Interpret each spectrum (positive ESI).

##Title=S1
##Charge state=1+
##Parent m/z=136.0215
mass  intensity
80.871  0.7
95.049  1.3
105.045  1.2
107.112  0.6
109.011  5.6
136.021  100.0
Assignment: Ion formula C7H6NS+; adduct and structure open. RT = 1785 s Collision energy 25.
Peak assignments: m/z 109.011 C6H5S+; m/z 136.021 C7H6NS+ (precursor)

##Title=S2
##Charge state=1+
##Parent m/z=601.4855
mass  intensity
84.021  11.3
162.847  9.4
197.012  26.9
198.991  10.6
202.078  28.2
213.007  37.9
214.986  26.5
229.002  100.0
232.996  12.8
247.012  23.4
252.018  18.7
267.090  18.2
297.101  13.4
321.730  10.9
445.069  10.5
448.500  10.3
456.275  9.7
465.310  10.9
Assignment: No annotation. RT = 1797 s Collision energy 25.

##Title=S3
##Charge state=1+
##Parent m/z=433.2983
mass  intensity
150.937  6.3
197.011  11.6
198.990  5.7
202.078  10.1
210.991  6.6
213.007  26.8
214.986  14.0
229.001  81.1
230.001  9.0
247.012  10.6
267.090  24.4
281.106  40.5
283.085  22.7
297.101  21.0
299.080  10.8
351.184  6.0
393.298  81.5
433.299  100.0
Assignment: Unknown. RT = 1797 s Collision energy 25.

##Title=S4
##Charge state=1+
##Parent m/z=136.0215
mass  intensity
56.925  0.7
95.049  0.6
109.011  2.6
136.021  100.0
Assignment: Ion formula C7H6NS+; adduct and structure open. RT = 1820 s Collision energy 25.
Peak assignments: m/z 109.011 C6H5S+; m/z 136.021 C7H6NS+ (precursor)

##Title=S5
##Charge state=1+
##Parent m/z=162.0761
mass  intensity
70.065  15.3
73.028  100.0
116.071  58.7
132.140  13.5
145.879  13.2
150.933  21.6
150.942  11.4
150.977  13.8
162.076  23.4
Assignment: Ion formula C6H12NO4+; adduct and structure open. RT = 1821 s Collision energy 25.
Peak assignments: m/z 70.065 C4H8N+; m/z 73.028 C3H5O2+; m/z 116.071 C5H10NO2+; m/z 162.076 C6H12NO4+ (precursor)

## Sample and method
Organism: Homo sapiens
Instrument: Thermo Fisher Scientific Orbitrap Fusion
Material: infant stool
Clinical group: maternal vitamin D deficient (25-D <20 ng/mL)
Extract: methanol
This injection: chromatography: Reversed phase; Phenomenex Luna C18 (100 mm x 1 mm, 3-micron, 100 angstrom Pore); vitamin d status: Low; sample source: Infant Stool MS Ionization
Project: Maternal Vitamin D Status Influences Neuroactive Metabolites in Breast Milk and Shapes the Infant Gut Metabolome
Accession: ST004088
